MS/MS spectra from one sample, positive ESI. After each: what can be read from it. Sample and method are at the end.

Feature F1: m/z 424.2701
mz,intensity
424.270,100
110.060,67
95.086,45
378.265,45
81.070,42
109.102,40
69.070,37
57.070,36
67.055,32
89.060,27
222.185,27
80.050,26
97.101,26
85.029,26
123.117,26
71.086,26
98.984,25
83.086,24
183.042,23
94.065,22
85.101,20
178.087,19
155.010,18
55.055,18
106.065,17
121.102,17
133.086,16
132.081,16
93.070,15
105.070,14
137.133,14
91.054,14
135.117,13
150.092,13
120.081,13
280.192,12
Tentative composition C23H38NO6+. Estimated probability 0.71. Elutes at 345 s.
Peak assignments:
  55.055: C4H7+
  57.070: C4H9+
  67.055: C5H7+
  69.070: C5H9+
  71.086: C5H11+
  80.050: C5H6N+
  81.070: C6H9+
  83.086: C6H11+
  85.029: C4H5O2+
  85.101: C6H13+
  91.054: C7H7+
  93.070: C7H9+
  94.065: C6H8N+
  95.086: C7H11+
  97.101: C7H13+
  105.070: C8H9+
  106.065: C7H8N+
  109.102: C8H13+
  110.060: C6H8NO+
  120.081: C8H10N+
  121.102: C9H13+
  123.117: C9H15+
  132.081: C9H10N+
  135.117: C10H15+
  137.133: C10H17+
  150.092: C9H12NO+
  178.087: C10H12NO2+
  222.185: C14H24NO+
  280.192: C16H26NO3+
  378.265: C22H36NO4+ (loss of CH2O2)
  424.270: precursor

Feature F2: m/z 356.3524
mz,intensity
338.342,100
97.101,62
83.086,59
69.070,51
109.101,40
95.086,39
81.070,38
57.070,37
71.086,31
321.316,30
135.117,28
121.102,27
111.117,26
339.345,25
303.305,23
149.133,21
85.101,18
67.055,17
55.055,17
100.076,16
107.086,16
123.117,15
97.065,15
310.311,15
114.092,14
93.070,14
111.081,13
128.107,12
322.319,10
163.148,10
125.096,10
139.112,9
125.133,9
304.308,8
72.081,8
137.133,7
C22H46NO2+; most likely C22H45NO2 as [M+H]+. No structure assigned. Estimated probability 0.93. Elutes at 339 s.
Peak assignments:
  55.055: C4H7+
  57.070: C4H9+
  67.055: C5H7+
  69.070: C5H9+
  71.086: C5H11+
  72.081: C4H10N+
  81.070: C6H9+
  83.086: C6H11+
  85.101: C6H13+
  93.070: C7H9+
  95.086: C7H11+
  97.065: C6H9O+
  97.101: C7H13+
  100.076: C5H10NO+
  107.086: C8H11+
  109.101: C8H13+
  111.081: C7H11O+
  111.117: C8H15+
  114.092: C6H12NO+
  121.102: C9H13+
  123.117: C9H15+
  125.096: C8H13O+
  125.133: C9H17+
  128.107: C7H14NO+
  135.117: C10H15+
  137.133: C10H17+
  139.112: C9H15O+
  149.133: C11H17+
  163.148: C12H19+
  303.305: C22H39+ (loss of 2 H2O + NH3)
  310.311: C20H40NO+ (loss of C2H6O)
  321.316: C22H41O+ (loss of H2O + NH3)
  338.342: C22H44NO+ (loss of H2O)

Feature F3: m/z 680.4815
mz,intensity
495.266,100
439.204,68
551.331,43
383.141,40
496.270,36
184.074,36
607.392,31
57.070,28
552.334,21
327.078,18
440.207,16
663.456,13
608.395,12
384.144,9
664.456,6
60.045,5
The ion is C42H67NO4P+. Class: Organic phosphoric acids and derivatives. Estimated probability 0.94. Elutes at 341 s.
Peak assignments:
  57.070: C4H9+
  184.074: C5H15NO4P+
  327.078: C18H16O4P+
  383.141: C22H24O4P+
  439.204: C26H32O4P+
  495.266: C30H40O4P+
  551.331: C34H48O4P+
  607.392: C38H56O4P+ (loss of C4H11N)
  663.456: C42H64O4P+ (loss of NH3)

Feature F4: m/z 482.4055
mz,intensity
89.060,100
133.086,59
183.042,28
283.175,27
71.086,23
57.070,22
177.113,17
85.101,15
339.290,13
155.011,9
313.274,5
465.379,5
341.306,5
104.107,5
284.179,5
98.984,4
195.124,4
C25H56NO7+; most likely C25H52O7 as [M+NH4]+. No structure assigned. Estimated probability 0.95. Elutes at 333 s.
Possible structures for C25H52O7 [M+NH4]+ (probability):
  0.30 CCCCCCCCCCCCCOCCOCCOCCOCCOCCOCCO
  0.12 CC(C)CCCCCCCCCCOCCOCCOCCOCCOCCOCCO
  0.58 something else
Peak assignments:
  57.070: C4H9+
  71.086: C5H11+
  85.101: C6H13+
  195.124: C8H19O5+
  283.175: C12H27O7+
  465.379: C25H53O7+ (loss of NH3)

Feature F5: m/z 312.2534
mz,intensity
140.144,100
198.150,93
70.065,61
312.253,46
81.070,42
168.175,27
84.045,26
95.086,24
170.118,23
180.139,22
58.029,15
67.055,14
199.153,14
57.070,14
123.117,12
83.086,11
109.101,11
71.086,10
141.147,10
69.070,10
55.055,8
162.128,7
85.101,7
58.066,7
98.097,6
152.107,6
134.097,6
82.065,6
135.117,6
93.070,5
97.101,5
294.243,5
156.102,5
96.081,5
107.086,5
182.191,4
Tentative composition C18H34NO3+. Estimated probability 0.71. Elutes at 338 s.
Peak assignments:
  55.055: C4H7+
  57.070: C4H9+
  58.029: C2H4NO+
  58.066: C3H8N+
  67.055: C5H7+
  69.070: C5H9+
  70.065: C4H8N+
  71.086: C5H11+
  81.070: C6H9+
  82.065: C5H8N+
  83.086: C6H11+
  84.045: C4H6NO+
  85.101: C6H13+
  93.070: C7H9+
  95.086: C7H11+
  96.081: C6H10N+
  97.101: C7H13+
  98.097: C6H12N+
  107.086: C8H11+
  109.101: C8H13+
  123.117: C9H15+
  134.097: C9H12N+
  135.117: C10H15+
  140.144: C9H18N+
  152.107: C9H14NO+
  156.102: C8H14NO2+
  162.128: C11H16N+
  168.175: C11H22N+
  170.118: C9H16NO2+
  180.139: C11H18NO+
  182.191: C12H24N+
  198.150: C11H20NO2+
  294.243: C18H32NO2+ (loss of H2O)
  312.253: precursor

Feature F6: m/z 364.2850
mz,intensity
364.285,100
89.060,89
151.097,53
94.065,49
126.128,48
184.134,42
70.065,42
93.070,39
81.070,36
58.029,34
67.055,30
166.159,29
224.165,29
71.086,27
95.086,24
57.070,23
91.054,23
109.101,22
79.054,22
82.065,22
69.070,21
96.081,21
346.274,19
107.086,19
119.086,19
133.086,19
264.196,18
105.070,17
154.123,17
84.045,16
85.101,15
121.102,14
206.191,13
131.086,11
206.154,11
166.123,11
The ion is C22H38NO3+. Estimated probability 0.99. Elutes at 342 s.
Peak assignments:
  57.070: C4H9+
  58.029: C2H4NO+
  67.055: C5H7+
  69.070: C5H9+
  70.065: C4H8N+
  71.086: C5H11+
  79.054: C6H7+
  81.070: C6H9+
  82.065: C5H8N+
  84.045: C4H6NO+
  85.101: C6H13+
  91.054: C7H7+
  93.070: C7H9+
  94.065: C6H8N+
  95.086: C7H11+
  96.081: C6H10N+
  105.070: C8H9+
  107.086: C8H11+
  109.101: C8H13+
  119.086: C9H11+
  121.102: C9H13+
  126.128: C8H16N+
  131.086: C10H11+
  154.123: C9H16NO+
  166.123: C10H16NO+
  166.159: C11H20N+
  184.134: C10H18NO2+
  206.154: C13H20NO+
  206.191: C14H24N+
  224.165: C13H22NO2+
  264.196: C16H26NO2+
  346.274: C22H36NO2+ (loss of H2O)
  364.285: precursor

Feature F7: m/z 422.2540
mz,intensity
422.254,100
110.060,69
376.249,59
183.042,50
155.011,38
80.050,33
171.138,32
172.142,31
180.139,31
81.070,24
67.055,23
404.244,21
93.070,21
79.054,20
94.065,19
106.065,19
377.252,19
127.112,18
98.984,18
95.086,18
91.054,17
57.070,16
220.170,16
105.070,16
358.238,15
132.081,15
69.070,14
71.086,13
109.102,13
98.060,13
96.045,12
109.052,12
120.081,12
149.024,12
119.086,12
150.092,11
The ion is C23H36NO6+. Estimated probability 0.93. Elutes at 338 s.
Peak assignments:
  57.070: C4H9+
  67.055: C5H7+
  69.070: C5H9+
  71.086: C5H11+
  79.054: C6H7+
  80.050: C5H6N+
  81.070: C6H9+
  91.054: C7H7+
  93.070: C7H9+
  94.065: C6H8N+
  95.086: C7H11+
  96.045: C5H6NO+
  98.060: C5H8NO+
  105.070: C8H9+
  106.065: C7H8N+
  109.052: C6H7NO+•
  109.102: C8H13+
  110.060: C6H8NO+
  119.086: C9H11+
  120.081: C8H10N+
  127.112: C8H15O+
  132.081: C9H10N+
  149.024: C8H5O3+
  150.092: C9H12NO+
  171.138: C10H19O2+
  180.139: C11H18NO+
  220.170: C14H22NO+
  358.238: C22H32NO3+ (loss of CH2O2 + H2O)
  376.249: C22H34NO4+ (loss of CH2O2)
  404.244: C23H34NO5+ (loss of H2O)
  422.254: precursor

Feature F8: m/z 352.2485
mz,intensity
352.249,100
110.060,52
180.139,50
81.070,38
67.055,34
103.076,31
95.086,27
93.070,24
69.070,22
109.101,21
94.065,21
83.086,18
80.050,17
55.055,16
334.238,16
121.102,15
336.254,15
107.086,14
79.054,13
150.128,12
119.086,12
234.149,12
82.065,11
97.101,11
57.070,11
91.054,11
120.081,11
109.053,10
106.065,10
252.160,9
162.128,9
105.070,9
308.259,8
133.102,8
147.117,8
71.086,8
The ion is C20H34NO4+. Estimated probability 0.99. Elutes at 340 s.
Peak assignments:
  55.055: C4H7+
  57.070: C4H9+
  67.055: C5H7+
  69.070: C5H9+
  71.086: C5H11+
  79.054: C6H7+
  80.050: C5H6N+
  81.070: C6H9+
  82.065: C5H8N+
  83.086: C6H11+
  91.054: C7H7+
  93.070: C7H9+
  94.065: C6H8N+
  95.086: C7H11+
  97.101: C7H13+
  103.076: C5H11O2+
  105.070: C8H9+
  106.065: C7H8N+
  107.086: C8H11+
  109.053: C6H7NO+•
  109.101: C8H13+
  110.060: C6H8NO+
  119.086: C9H11+
  120.081: C8H10N+
  121.102: C9H13+
  133.102: C10H13+
  147.117: C11H15+
  150.128: C10H16N+
  162.128: C11H16N+
  180.139: C11H18NO+
  234.149: C14H20NO2+
  252.160: C14H22NO3+
  308.259: C19H34NO2+ (loss of CO2)
  334.238: C20H32NO3+ (loss of H2O)
  352.249: precursor

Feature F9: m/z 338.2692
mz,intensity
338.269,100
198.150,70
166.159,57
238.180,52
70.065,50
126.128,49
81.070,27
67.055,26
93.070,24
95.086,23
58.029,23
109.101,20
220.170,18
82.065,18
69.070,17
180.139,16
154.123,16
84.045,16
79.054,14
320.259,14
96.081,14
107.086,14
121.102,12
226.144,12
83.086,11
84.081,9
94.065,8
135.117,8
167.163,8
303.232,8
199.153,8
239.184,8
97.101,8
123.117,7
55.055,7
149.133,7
The ion is C20H36NO3+. Estimated probability 0.97. Elutes at 340 s.
Peak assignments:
  55.055: C4H7+
  58.029: C2H4NO+
  67.055: C5H7+
  69.070: C5H9+
  70.065: C4H8N+
  79.054: C6H7+
  81.070: C6H9+
  82.065: C5H8N+
  83.086: C6H11+
  84.045: C4H6NO+
  84.081: C5H10N+
  93.070: C7H9+
  94.065: C6H8N+
  95.086: C7H11+
  96.081: C6H10N+
  97.101: C7H13+
  107.086: C8H11+
  109.101: C8H13+
  121.102: C9H13+
  123.117: C9H15+
  126.128: C8H16N+
  135.117: C10H15+
  149.133: C11H17+
  154.123: C9H16NO+
  166.159: C11H20N+
  180.139: C11H18NO+
  198.150: C11H20NO2+
  220.170: C14H22NO+
  226.144: C12H20NO3+
  238.180: C14H24NO2+
  303.232: C20H31O2+ (loss of H2O + NH3)
  320.259: C20H34NO2+ (loss of H2O)
  338.269: precursor

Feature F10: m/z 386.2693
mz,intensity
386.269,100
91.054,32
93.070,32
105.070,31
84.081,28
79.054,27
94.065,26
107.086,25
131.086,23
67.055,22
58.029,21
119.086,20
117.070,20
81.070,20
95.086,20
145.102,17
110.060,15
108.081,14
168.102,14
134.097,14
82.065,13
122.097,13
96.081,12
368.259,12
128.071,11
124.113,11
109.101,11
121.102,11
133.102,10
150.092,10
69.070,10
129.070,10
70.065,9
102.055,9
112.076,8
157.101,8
The ion is C24H36NO3+. Estimated probability 0.98. Elutes at 336 s.
Peak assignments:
  58.029: C2H4NO+
  67.055: C5H7+
  69.070: C5H9+
  70.065: C4H8N+
  79.054: C6H7+
  81.070: C6H9+
  82.065: C5H8N+
  84.081: C5H10N+
  91.054: C7H7+
  93.070: C7H9+
  94.065: C6H8N+
  95.086: C7H11+
  96.081: C6H10N+
  102.055: C4H8NO2+
  105.070: C8H9+
  107.086: C8H11+
  108.081: C7H10N+
  109.101: C8H13+
  110.060: C6H8NO+
  112.076: C6H10NO+
  117.070: C9H9+
  119.086: C9H11+
  121.102: C9H13+
  122.097: C8H12N+
  124.113: C8H14N+
  128.071: C6H10NO2+
  129.070: C10H9+
  131.086: C10H11+
  133.102: C10H13+
  134.097: C9H12N+
  145.102: C11H13+
  150.092: C9H12NO+
  157.101: C12H13+
  168.102: C9H14NO2+
  368.259: C24H34NO2+ (loss of H2O)
  386.269: precursor

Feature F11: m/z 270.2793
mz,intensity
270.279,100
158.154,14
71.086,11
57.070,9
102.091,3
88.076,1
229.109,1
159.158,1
C17H36NO+; most likely C17H35NO as [M+H]+. No structure assigned. Estimated probability 0.97. Elutes at 341 s.
Possible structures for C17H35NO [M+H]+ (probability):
  0.28 N,N-bis(2-ethylhexyl)formamide, CCCCC(CC)CN(C=O)CC(CC)CCCC
  0.06 N,N-dioctylformamide, CCCCCCCCN(C=O)CCCCCCCC
  0.04 N-octylnonanamide, CCCCCCCCNC(=O)CCCCCCCC
  0.62 something else
Peak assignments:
  57.070: C4H9+
  71.086: C5H11+
  88.076: C4H10NO+
  102.091: C5H12NO+
  158.154: C9H20NO+
  270.279: precursor

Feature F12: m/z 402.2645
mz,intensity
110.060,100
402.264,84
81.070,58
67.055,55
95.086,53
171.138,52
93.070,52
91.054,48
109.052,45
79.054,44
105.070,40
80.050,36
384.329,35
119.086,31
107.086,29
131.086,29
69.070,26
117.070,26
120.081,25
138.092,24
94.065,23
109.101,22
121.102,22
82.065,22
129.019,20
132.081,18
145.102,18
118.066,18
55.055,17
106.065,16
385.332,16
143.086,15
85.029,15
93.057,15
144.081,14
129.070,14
The ion is C24H36NO4+. Estimated probability 0.91. Elutes at 339 s.
Peak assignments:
  55.055: C4H7+
  67.055: C5H7+
  69.070: C5H9+
  79.054: C6H7+
  80.050: C5H6N+
  81.070: C6H9+
  82.065: C5H8N+
  85.029: C4H5O2+
  91.054: C7H7+
  93.070: C7H9+
  94.065: C6H8N+
  95.086: C7H11+
  105.070: C8H9+
  106.065: C7H8N+
  107.086: C8H11+
  109.052: C6H7NO+•
  109.101: C8H13+
  110.060: C6H8NO+
  117.070: C9H9+
  118.066: C8H8N+
  119.086: C9H11+
  120.081: C8H10N+
  121.102: C9H13+
  129.019: C5H5O4+
  129.070: C10H9+
  131.086: C10H11+
  132.081: C9H10N+
  138.092: C8H12NO+
  143.086: C11H11+
  144.081: C10H10N+
  145.102: C11H13+
  171.138: C10H19O2+
  402.264: precursor

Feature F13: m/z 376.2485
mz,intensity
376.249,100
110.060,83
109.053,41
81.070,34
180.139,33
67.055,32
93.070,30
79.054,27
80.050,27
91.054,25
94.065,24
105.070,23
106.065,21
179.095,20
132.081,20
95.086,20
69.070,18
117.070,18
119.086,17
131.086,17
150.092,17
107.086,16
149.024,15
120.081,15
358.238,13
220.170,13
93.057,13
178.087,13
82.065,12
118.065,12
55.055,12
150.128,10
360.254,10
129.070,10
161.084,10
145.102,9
The ion is C22H34NO4+. Estimated probability 0.99. Elutes at 338 s.
Peak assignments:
  55.055: C4H7+
  67.055: C5H7+
  69.070: C5H9+
  79.054: C6H7+
  80.050: C5H6N+
  81.070: C6H9+
  82.065: C5H8N+
  91.054: C7H7+
  93.057: C6H7N+•
  93.070: C7H9+
  94.065: C6H8N+
  95.086: C7H11+
  105.070: C8H9+
  106.065: C7H8N+
  107.086: C8H11+
  109.053: C6H7NO+•
  110.060: C6H8NO+
  117.070: C9H9+
  118.065: C8H8N+
  119.086: C9H11+
  120.081: C8H10N+
  129.070: C10H9+
  131.086: C10H11+
  132.081: C9H10N+
  145.102: C11H13+
  149.024: C8H5O3+
  150.092: C9H12NO+
  150.128: C10H16N+
  161.084: C10H11NO+•
  178.087: C10H12NO2+
  179.095: C10H13NO2+•
  180.139: C11H18NO+
  220.170: C14H22NO+
  358.238: C22H32NO3+ (loss of H2O)
  376.249: precursor

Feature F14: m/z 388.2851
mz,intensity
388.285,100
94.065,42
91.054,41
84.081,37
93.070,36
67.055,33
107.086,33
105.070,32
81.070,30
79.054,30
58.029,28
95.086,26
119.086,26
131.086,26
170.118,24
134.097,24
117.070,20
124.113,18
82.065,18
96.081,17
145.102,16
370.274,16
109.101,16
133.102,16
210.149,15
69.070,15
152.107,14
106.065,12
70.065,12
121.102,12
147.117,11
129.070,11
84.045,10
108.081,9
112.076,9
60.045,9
The ion is C24H38NO3+. Estimated probability 0.99. Elutes at 339 s.
Peak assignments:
  58.029: C2H4NO+
  60.045: C2H6NO+
  67.055: C5H7+
  69.070: C5H9+
  70.065: C4H8N+
  79.054: C6H7+
  81.070: C6H9+
  82.065: C5H8N+
  84.045: C4H6NO+
  84.081: C5H10N+
  91.054: C7H7+
  93.070: C7H9+
  94.065: C6H8N+
  95.086: C7H11+
  96.081: C6H10N+
  105.070: C8H9+
  106.065: C7H8N+
  107.086: C8H11+
  108.081: C7H10N+
  109.101: C8H13+
  112.076: C6H10NO+
  117.070: C9H9+
  119.086: C9H11+
  121.102: C9H13+
  124.113: C8H14N+
  129.070: C10H9+
  131.086: C10H11+
  133.102: C10H13+
  134.097: C9H12N+
  145.102: C11H13+
  147.117: C11H15+
  152.107: C9H14NO+
  170.118: C9H16NO2+
  210.149: C12H20NO2+
  370.274: C24H36NO2+ (loss of H2O)
  388.285: precursor

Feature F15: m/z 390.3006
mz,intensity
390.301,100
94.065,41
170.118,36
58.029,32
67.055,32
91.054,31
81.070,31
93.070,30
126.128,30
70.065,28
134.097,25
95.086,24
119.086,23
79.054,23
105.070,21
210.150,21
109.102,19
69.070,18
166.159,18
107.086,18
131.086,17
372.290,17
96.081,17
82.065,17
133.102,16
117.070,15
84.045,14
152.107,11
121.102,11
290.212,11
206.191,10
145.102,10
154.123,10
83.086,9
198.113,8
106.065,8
The ion is C24H40NO3+. Estimated probability 0.98. Elutes at 345 s.
Peak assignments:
  58.029: C2H4NO+
  67.055: C5H7+
  69.070: C5H9+
  70.065: C4H8N+
  79.054: C6H7+
  81.070: C6H9+
  82.065: C5H8N+
  83.086: C6H11+
  84.045: C4H6NO+
  91.054: C7H7+
  93.070: C7H9+
  94.065: C6H8N+
  95.086: C7H11+
  96.081: C6H10N+
  105.070: C8H9+
  106.065: C7H8N+
  107.086: C8H11+
  109.102: C8H13+
  117.070: C9H9+
  119.086: C9H11+
  121.102: C9H13+
  126.128: C8H16N+
  131.086: C10H11+
  133.102: C10H13+
  134.097: C9H12N+
  145.102: C11H13+
  152.107: C9H14NO+
  154.123: C9H16NO+
  166.159: C11H20N+
  170.118: C9H16NO2+
  198.113: C10H16NO3+
  206.191: C14H24N+
  210.150: C12H20NO2+
  290.212: C18H28NO2+
  372.290: C24H38NO2+ (loss of H2O)
  390.301: precursor

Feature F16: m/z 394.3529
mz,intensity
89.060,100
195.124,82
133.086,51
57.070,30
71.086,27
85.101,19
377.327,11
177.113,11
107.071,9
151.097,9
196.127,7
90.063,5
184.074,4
C21H48NO5+; most likely C21H44O5 as [M+NH4]+. No structure assigned. Estimated probability 0.99. Elutes at 333 s.
Possible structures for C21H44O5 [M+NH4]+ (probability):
  0.30 2-[2-[2-(2-tridecoxyethoxy)ethoxy]ethoxy]ethanol, CCCCCCCCCCCCCOCCOCCOCCOCCO
  0.05 2-[2-[2-[2-(11-methyldodecoxy)ethoxy]ethoxy]ethoxy]ethanol, CC(C)CCCCCCCCCCOCCOCCOCCOCCO
  0.65 something else
Peak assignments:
  57.070: C4H9+
  71.086: C5H11+
  85.101: C6H13+
  107.071: C4H11O3+
  151.097: C6H15O4+
  195.124: C8H19O5+
  377.327: C21H45O5+ (loss of NH3)

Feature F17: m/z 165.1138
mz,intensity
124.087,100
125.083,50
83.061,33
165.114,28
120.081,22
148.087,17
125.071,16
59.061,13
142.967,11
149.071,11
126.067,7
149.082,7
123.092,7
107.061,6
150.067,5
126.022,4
The ion is C8H13N4+. Estimated probability 1.00. Elutes at 335 s.
Peak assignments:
  59.061: C2H7N2+
  83.061: C4H7N2+ (loss of C4H6N2)
  107.061: C6H7N2+ (loss of C2H6N2)
  123.092: C7H11N2+ (loss of CH2N2)
  124.087: C6H10N3+ (loss of C2H3N)
  125.083: C5H9N4+ (loss of C3H4)
  148.087: C8H10N3+ (loss of NH3)
  149.082: C7H9N4+ (loss of CH4)
  165.114: precursor

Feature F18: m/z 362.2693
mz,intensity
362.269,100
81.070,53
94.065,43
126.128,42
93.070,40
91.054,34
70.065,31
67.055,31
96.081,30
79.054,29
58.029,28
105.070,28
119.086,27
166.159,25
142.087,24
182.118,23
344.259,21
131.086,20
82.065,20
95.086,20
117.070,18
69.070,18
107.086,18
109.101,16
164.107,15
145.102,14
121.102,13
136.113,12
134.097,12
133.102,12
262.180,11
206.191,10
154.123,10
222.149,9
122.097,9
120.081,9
The ion is C22H36NO3+. Estimated probability 0.98. Elutes at 338 s.
Peak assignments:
  58.029: C2H4NO+
  67.055: C5H7+
  69.070: C5H9+
  70.065: C4H8N+
  79.054: C6H7+
  81.070: C6H9+
  82.065: C5H8N+
  91.054: C7H7+
  93.070: C7H9+
  94.065: C6H8N+
  95.086: C7H11+
  96.081: C6H10N+
  105.070: C8H9+
  107.086: C8H11+
  109.101: C8H13+
  117.070: C9H9+
  119.086: C9H11+
  120.081: C8H10N+
  121.102: C9H13+
  122.097: C8H12N+
  126.128: C8H16N+
  131.086: C10H11+
  133.102: C10H13+
  134.097: C9H12N+
  136.113: C9H14N+
  142.087: C7H12NO2+
  145.102: C11H13+
  154.123: C9H16NO+
  164.107: C10H14NO+
  166.159: C11H20N+
  182.118: C10H16NO2+
  206.191: C14H24N+
  222.149: C13H20NO2+
  262.180: C16H24NO2+
  344.259: C22H34NO2+ (loss of H2O)
  362.269: precursor

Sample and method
Organism or sample type: Mus musculus
Acquired on: Q Exactive
Study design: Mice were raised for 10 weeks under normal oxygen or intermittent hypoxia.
Material: aorta
Dataset: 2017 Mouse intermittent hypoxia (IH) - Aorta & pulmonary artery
